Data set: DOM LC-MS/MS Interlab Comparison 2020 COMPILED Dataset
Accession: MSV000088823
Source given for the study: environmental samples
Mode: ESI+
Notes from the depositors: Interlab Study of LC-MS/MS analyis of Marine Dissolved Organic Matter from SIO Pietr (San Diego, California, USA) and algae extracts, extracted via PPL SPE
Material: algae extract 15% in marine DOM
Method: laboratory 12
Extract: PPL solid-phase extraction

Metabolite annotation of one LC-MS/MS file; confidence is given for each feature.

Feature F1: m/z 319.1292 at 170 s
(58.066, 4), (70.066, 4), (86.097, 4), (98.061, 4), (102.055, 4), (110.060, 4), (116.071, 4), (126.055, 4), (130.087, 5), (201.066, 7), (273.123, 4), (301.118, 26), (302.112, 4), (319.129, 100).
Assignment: Ion formula probably C16H19N2O5+.
Annotated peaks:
- 58.066: C3H8N+
- 70.066: C4H8N+
- 86.097: C5H12N+
- 98.061: C5H8NO+
- 102.055: C4H8NO2+
- 110.060: C6H8NO+
- 116.071: C5H10NO2+
- 126.055: C6H8NO2+
- 130.087: C6H12NO2+
- 201.066: C11H9N2O2+
- 301.118: C16H17N2O4+
- 319.129: C16H19N2O5+ precursor

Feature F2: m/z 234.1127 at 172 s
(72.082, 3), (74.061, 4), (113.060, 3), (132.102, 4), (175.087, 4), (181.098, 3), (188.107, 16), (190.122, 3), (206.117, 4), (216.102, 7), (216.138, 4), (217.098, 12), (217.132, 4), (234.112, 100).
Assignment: Composition C13H16NO3+; not identified further.
Annotated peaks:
- 72.082: C4H10N+
- 74.061: C3H8NO+
- 113.060: C6H9O2+
- 188.107: C12H14NO+
- 206.117: C12H16NO2+
- 216.102: C13H14NO2+
- 234.112: C13H16NO3+ precursor

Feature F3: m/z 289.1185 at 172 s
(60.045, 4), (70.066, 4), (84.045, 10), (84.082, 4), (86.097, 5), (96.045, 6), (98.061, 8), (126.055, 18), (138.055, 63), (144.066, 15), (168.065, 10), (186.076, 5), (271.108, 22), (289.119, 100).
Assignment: Ion formula probably C15H17N2O4+.
Annotated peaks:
- 60.045: C2H6NO+
- 70.066: C4H8N+
- 84.045: C4H6NO+
- 84.082: C5H10N+
- 86.097: C5H12N+
- 96.045: C5H6NO+
- 98.061: C5H8NO+
- 126.055: C6H8NO2+
- 138.055: C7H8NO2+
- 144.066: C6H10NO3+
- 168.065: C8H10NO3+
- 186.076: C8H12NO4+
- 271.108: C15H15N2O3+
- 289.119: C15H17N2O4+ precursor

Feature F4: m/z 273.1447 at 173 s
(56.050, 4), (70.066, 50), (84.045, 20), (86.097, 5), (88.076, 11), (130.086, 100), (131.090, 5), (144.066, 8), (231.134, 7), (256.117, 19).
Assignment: Likely formula C12H20N2O5 ([M+H]+, ion C12H21N2O5+).
Annotated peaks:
- 56.050: C3H6N+
- 70.066: C4H8N+
- 84.045: C4H6NO+
- 86.097: C5H12N+
- 88.076: C4H10NO+
- 130.086: C6H12NO2+
- 144.066: C6H10NO3+
- 231.134: C10H19N2O4+
Chance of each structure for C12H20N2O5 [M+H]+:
- 17% COC(=O)C(N)CCC(=O)N1CCCC1C(=O)OC (in silico)
- 83% other

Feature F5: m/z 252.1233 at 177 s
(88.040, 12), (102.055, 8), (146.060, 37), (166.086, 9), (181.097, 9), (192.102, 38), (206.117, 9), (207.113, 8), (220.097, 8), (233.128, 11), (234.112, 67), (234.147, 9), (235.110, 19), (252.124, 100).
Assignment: Likely formula C13H17NO4 ([M+H]+, ion C13H18NO4+).
Annotated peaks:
- 88.040: C3H6NO2+
- 102.055: C4H8NO2+
- 146.060: C9H8NO+
- 166.086: C9H12NO2+
- 192.102: C11H14NO2+
- 234.112: C13H16NO3+
- 252.124: C13H18NO4+ precursor

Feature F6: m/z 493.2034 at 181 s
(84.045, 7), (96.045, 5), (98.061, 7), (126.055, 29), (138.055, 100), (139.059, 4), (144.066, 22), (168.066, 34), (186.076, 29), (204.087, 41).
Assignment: Composition C20H33N2O12+; not identified further.
Annotated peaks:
- 84.045: C4H6NO+
- 96.045: C5H6NO+
- 98.061: C5H8NO+
- 126.055: C6H8NO2+
- 138.055: C7H8NO2+
- 144.066: C6H10NO3+
- 168.066: C8H10NO3+
- 186.076: C8H12NO4+
- 204.087: C8H14NO5+

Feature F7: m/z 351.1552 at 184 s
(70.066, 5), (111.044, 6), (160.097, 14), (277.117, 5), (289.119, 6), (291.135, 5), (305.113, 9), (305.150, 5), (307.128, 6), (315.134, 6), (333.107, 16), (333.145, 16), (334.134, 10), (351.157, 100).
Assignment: Composition C17H23N2O6+; not identified further.
Annotated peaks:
- 70.066: C4H8N+
- 111.044: C6H7O2+
- 160.097: C7H14NO3+
- 289.119: C15H17N2O4+
- 291.135: C15H19N2O4+
- 305.150: C16H21N2O4+
- 315.134: C17H19N2O4+
- 333.145: C17H21N2O5+
- 351.157: C17H23N2O6+ precursor

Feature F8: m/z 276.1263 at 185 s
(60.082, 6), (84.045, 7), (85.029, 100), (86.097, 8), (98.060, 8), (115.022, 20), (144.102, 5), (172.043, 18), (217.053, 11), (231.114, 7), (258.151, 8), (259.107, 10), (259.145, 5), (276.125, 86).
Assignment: Composition C12H22NO4S+; not identified further.
Annotated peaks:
- 60.082: C3H10N+
- 84.045: C4H6NO+
- 85.029: C4H5O2+
- 86.097: C5H12N+
- 98.060: C5H8NO+
- 115.022: C5H7OS+
- 144.102: C7H14NO2+
- 172.043: C7H10NO2S+
- 217.053: C9H13O4S+
- 276.125: C12H22NO4S+ precursor

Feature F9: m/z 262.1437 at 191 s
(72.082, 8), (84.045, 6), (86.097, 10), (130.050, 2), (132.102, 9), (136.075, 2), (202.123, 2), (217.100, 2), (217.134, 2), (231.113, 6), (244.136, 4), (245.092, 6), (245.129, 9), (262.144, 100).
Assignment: Composition C15H20NO3+; not identified further.
Annotated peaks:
- 72.082: C4H10N+
- 84.045: C4H6NO+
- 86.097: C5H12N+
- 130.050: C5H8NO3+
- 132.102: C6H14NO2+
- 136.075: C8H10NO+
- 202.123: C13H16NO+
- 262.144: C15H20NO3+ precursor

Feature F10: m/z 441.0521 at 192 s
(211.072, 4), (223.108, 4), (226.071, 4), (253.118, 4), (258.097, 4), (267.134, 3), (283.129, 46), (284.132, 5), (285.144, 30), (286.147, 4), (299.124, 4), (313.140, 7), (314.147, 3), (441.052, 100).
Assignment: Not annotated.

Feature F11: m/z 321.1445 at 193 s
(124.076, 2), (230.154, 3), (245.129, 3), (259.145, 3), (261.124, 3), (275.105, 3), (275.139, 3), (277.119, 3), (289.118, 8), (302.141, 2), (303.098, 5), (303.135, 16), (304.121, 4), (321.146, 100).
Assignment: Composition C16H21N2O5+; not identified further.
Annotated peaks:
- 124.076: C7H10NO+
- 230.154: C15H20NO+
- 245.129: C14H17N2O2+
- 259.145: C15H19N2O2+
- 261.124: C14H17N2O3+
- 277.119: C14H17N2O4+
- 303.135: C16H19N2O4+
- 321.146: C16H21N2O5+ precursor

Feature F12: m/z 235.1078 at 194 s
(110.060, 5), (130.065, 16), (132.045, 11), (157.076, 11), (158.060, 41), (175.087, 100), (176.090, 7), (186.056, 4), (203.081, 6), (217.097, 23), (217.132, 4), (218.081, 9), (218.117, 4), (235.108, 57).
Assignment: Composition C12H15N2O3+; not identified further.
Annotated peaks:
- 110.060: C6H8NO+
- 130.065: C9H8N+
- 132.045: C8H6NO+
- 157.076: C10H9N2+
- 158.060: C10H8NO+
- 175.087: C10H11N2O+
- 186.056: C11H8NO2+
- 203.081: C11H11N2O2+
- 217.097: C12H13N2O2+
- 218.081: C12H12NO3+
- 235.108: C12H15N2O3+ precursor

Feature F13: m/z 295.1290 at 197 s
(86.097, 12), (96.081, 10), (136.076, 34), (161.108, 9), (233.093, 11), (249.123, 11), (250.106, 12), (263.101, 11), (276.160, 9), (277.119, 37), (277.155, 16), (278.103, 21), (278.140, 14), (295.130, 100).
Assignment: Composition C14H19N2O5+; not identified further.
Annotated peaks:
- 86.097: C5H12N+
- 96.081: C6H10N+
- 136.076: C8H10NO+
- 161.108: C10H13N2+
- 233.093: C12H13N2O3+
- 249.123: C13H17N2O3+
- 277.119: C14H17N2O4+
- 278.103: C14H16NO5+
- 295.130: C14H19N2O5+ precursor

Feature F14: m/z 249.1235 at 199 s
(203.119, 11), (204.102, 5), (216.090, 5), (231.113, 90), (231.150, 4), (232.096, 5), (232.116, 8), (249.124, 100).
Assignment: Composition C13H17N2O3+; not identified further.
Annotated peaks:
- 203.119: C12H15N2O+
- 204.102: C12H14NO2+
- 231.113: C13H15N2O2+
- 249.124: C13H17N2O3+ precursor

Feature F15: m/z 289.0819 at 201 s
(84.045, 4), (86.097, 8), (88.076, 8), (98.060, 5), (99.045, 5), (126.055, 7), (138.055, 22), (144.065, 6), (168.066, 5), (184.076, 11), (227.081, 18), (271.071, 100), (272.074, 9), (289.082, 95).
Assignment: Composition C14H13N2O5+; not identified further.
Annotated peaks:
- 84.045: C4H6NO+
- 98.060: C5H8NO+
- 99.045: C5H7O2+
- 126.055: C6H8NO2+
- 138.055: C7H8NO2+
- 168.066: C8H10NO3+
- 184.076: C12H10NO+
- 227.081: C13H11N2O2+
- 271.071: C14H11N2O4+
- 289.082: C14H13N2O5+ precursor

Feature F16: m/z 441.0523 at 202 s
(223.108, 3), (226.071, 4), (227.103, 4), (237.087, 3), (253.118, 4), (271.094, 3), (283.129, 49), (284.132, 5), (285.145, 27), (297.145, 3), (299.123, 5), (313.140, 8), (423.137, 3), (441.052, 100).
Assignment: Not annotated.

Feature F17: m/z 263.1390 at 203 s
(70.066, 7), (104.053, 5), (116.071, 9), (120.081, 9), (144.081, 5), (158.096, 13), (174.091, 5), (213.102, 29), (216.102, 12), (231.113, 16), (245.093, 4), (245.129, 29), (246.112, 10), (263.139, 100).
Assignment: Composition C14H19N2O3+; not identified further.
Annotated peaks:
- 70.066: C4H8N+
- 116.071: C5H10NO2+
- 120.081: C8H10N+
- 144.081: C10H10N+
- 158.096: C11H12N+
- 174.091: C11H12NO+
- 213.102: C13H13N2O+
- 216.102: C13H14NO2+
- 231.113: C13H15N2O2+
- 245.129: C14H17N2O2+
- 263.139: C14H19N2O3+ precursor

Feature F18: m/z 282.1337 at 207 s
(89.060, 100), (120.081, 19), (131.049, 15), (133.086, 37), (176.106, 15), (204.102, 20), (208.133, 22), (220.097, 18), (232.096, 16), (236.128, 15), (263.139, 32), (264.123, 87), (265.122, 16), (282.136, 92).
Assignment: Likely formula C14H19NO5 ([M+H]+, ion C14H20NO5+).
Annotated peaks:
- 89.060: C4H9O2+
- 120.081: C8H10N+
- 131.049: C9H7O+
- 208.133: C12H18NO2+
- 220.097: C12H14NO3+
- 236.128: C13H18NO3+
- 264.123: C14H18NO4+
- 282.136: C14H20NO5+ precursor

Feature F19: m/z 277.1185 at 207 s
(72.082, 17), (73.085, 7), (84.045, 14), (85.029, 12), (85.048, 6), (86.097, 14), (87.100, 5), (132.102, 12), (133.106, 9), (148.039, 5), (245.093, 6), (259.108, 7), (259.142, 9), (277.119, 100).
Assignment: Composition C14H17N2O4+; not identified further.
Annotated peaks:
- 72.082: C4H10N+
- 84.045: C4H6NO+
- 85.029: C4H5O2+
- 86.097: C5H12N+
- 148.039: C8H6NO2+
- 245.093: C13H13N2O3+
- 259.108: C14H15N2O3+
- 277.119: C14H17N2O4+ precursor

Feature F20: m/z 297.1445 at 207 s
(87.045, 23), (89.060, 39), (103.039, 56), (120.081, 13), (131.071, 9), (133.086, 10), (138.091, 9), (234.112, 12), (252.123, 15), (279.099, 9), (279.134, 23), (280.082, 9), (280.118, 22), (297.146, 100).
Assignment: Likely formula C14H17NO5 ([M+NH4]+, ion C14H21N2O5+).
Annotated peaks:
- 87.045: C4H7O2+
- 89.060: C4H9O2+
- 103.039: C4H7O3+
- 120.081: C8H10N+
- 131.071: C6H11O3+
- 138.091: C8H12NO+
- 252.123: C13H18NO4+
- 279.134: C14H19N2O4+
- 280.118: C14H18NO5+
- 297.146: C14H21N2O5+ precursor

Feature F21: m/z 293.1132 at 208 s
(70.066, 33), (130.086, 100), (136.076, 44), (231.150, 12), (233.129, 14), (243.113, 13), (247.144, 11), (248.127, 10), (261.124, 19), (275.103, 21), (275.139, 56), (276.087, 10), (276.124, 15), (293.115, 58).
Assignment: Composition C14H17N2O5+; not identified further.
Annotated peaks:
- 70.066: C4H8N+
- 130.086: C6H12NO2+
- 136.076: C8H10NO+
- 275.103: C14H15N2O4+
- 276.087: C14H14NO5+
- 293.115: C14H17N2O5+ precursor

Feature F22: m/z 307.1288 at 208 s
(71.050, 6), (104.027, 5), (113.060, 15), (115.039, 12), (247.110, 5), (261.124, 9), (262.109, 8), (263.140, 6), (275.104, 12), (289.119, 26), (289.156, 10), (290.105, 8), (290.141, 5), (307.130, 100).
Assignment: Composition C15H19N2O5+; not identified further.
Annotated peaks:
- 71.050: C4H7O+
- 113.060: C6H9O2+
- 115.039: C5H7O3+
- 261.124: C14H17N2O3+
- 262.109: C14H16NO4+
- 263.140: C14H19N2O3+
- 275.104: C14H15N2O4+
- 289.119: C15H17N2O4+
- 307.130: C15H19N2O5+ precursor

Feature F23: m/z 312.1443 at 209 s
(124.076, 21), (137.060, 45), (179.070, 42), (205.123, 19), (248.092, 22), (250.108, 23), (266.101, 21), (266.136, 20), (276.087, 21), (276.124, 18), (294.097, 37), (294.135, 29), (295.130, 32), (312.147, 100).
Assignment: Likely formula C15H21NO6 ([M+H]+, ion C15H22NO6+).
Annotated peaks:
- 124.076: C7H10NO+
- 137.060: C8H9O2+
- 179.070: C10H11O3+
- 205.123: C13H17O2+
- 248.092: C13H14NO4+
- 250.108: C13H16NO4+
- 276.124: C15H18NO4+
- 294.135: C15H20NO5+
- 312.147: C15H22NO6+ precursor

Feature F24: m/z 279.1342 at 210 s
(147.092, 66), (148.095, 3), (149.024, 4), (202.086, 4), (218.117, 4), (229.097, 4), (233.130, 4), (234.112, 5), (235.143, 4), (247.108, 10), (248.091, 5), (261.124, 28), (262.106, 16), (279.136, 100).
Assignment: Composition C14H19N2O4+; not identified further. Possibly formed in the source.
Annotated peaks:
- 147.092: C9H11N2+
- 149.024: C8H5O3+
- 202.086: C12H12NO2+
- 233.130: C13H17N2O2+
- 247.108: C13H15N2O3+
- 261.124: C14H17N2O3+
- 279.136: C14H19N2O4+ precursor

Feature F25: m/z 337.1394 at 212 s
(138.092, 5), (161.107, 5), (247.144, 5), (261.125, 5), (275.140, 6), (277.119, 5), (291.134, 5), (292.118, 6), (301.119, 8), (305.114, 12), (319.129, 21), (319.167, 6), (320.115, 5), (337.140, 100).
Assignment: Composition C16H21N2O6+; not identified further.
Annotated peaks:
- 138.092: C8H12NO+
- 247.144: C14H19N2O2+
- 261.125: C14H17N2O3+
- 275.140: C15H19N2O3+
- 277.119: C14H17N2O4+
- 291.134: C15H19N2O4+
- 292.118: C15H18NO5+
- 301.119: C16H17N2O4+
- 305.114: C15H17N2O5+
- 319.129: C16H19N2O5+
- 337.140: C16H21N2O6+ precursor

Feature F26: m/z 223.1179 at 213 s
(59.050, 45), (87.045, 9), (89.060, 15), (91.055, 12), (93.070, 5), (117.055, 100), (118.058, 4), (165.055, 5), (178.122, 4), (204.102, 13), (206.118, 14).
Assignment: Likely formula C9H18O6 ([M+H]+, ion C9H19O6+).
Annotated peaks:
- 59.050: C3H7O+
- 87.045: C4H7O2+
- 89.060: C4H9O2+
- 91.055: C7H7+
- 93.070: C7H9+
- 117.055: C5H9O3+

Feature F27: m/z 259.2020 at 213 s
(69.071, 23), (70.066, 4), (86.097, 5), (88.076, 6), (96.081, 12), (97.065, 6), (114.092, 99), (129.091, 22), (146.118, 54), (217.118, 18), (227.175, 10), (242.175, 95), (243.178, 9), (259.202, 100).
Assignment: Likely formula C13H26N2O3 ([M+H]+, ion C13H27N2O3+).
Annotated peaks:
- 69.071: C5H9+
- 70.066: C4H8N+
- 86.097: C5H12N+
- 88.076: C4H10NO+
- 96.081: C6H10N+
- 97.065: C6H9O+
- 114.092: C6H12NO+
- 129.091: C7H13O2+
- 146.118: C7H16NO2+
- 227.175: C12H23N2O2+
- 242.175: C13H24NO3+
- 259.202: C13H27N2O3+ precursor
Chance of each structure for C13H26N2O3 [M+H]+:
- 14% methyl 6-(6-aminohexanoylamino)hexanoate, COC(=O)CCCCCNC(=O)CCCCCN (in silico)
- 86% other

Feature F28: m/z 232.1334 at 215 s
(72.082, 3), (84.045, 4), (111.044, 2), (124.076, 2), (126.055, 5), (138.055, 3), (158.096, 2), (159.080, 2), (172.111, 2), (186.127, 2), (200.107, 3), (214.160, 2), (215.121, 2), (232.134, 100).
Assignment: Composition C14H18NO2+; not identified further.
Annotated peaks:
- 72.082: C4H10N+
- 84.045: C4H6NO+
- 111.044: C6H7O2+
- 124.076: C7H10NO+
- 126.055: C6H8NO2+
- 138.055: C7H8NO2+
- 158.096: C11H12N+
- 159.080: C11H11O+
- 200.107: C13H14NO+
- 232.134: C14H18NO2+ precursor

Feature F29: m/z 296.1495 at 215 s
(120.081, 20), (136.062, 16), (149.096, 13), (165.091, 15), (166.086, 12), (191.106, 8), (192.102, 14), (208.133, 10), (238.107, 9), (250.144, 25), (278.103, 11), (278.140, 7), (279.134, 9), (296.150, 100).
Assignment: Likely formula C15H21NO5 ([M+H]+, ion C15H22NO5+).
Annotated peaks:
- 120.081: C8H10N+
- 149.096: C10H13O+
- 165.091: C10H13O2+
- 166.086: C9H12NO2+
- 192.102: C11H14NO2+
- 208.133: C12H18NO2+
- 238.107: C12H16NO4+
- 250.144: C14H20NO3+
- 278.140: C15H20NO4+
- 296.150: C15H22NO5+ precursor

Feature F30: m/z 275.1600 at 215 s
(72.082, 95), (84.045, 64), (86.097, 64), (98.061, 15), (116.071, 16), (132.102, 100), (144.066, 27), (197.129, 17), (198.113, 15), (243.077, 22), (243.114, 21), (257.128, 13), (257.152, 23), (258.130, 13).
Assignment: Likely formula C12H22N2O5 ([M+H]+, ion C12H23N2O5+).
Annotated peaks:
- 72.082: C4H10N+
- 84.045: C4H6NO+
- 86.097: C5H12N+
- 98.061: C5H8NO+
- 116.071: C5H10NO2+
- 132.102: C6H14NO2+
- 144.066: C6H10NO3+
- 197.129: C10H17N2O2+
- 198.113: C10H16NO3+
Chance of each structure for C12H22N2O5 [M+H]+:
- 14% COC(=O)C(N)CCC(=O)NC(C(=O)OC)C(C)C (in silico)
- 86% other

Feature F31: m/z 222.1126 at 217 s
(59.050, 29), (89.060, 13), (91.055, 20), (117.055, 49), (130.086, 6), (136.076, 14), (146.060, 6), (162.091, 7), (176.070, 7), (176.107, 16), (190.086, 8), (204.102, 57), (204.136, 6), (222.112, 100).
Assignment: Likely formula C12H15NO3 ([M+H]+, ion C12H16NO3+).
Annotated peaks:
- 59.050: C3H7O+
- 91.055: C7H7+
- 117.055: C5H9O3+
- 130.086: C6H12NO2+
- 136.076: C8H10NO+
- 146.060: C9H8NO+
- 176.070: C10H10NO2+
- 176.107: C11H14NO+
- 190.086: C11H12NO2+
- 204.102: C12H14NO2+
- 222.112: C12H16NO3+ precursor

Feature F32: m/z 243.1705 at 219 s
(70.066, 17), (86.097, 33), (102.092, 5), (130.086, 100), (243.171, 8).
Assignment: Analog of H-Ile-Pro-OH (CCC(C)C(N)C(=O)N1CCCC1C(=O)O); mass difference +14.0157, +CH2. Ion C12H23N2O3+, neutral C12H22N2O3. Most simply one more CH2 (methylated form or homolog), position undetermined.
Annotated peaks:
- 70.066: C4H8N+
- 86.097: C5H12N+
- 130.086: C6H12NO2+
- 243.171: C12H23N2O3+ precursor

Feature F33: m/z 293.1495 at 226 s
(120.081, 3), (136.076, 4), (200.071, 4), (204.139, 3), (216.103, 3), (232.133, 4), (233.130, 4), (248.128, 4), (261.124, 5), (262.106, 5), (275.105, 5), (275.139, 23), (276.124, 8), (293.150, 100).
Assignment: Composition C15H21N2O4+; not identified further.
Annotated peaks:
- 120.081: C8H10N+
- 136.076: C8H10NO+
- 200.071: C12H10NO2+
- 204.139: C13H18NO+
- 216.103: C13H14NO2+
- 233.130: C13H17N2O2+
- 248.128: C14H18NO3+
- 261.124: C14H17N2O3+
- 275.139: C15H19N2O3+
- 276.124: C15H18NO4+
- 293.150: C15H21N2O4+ precursor
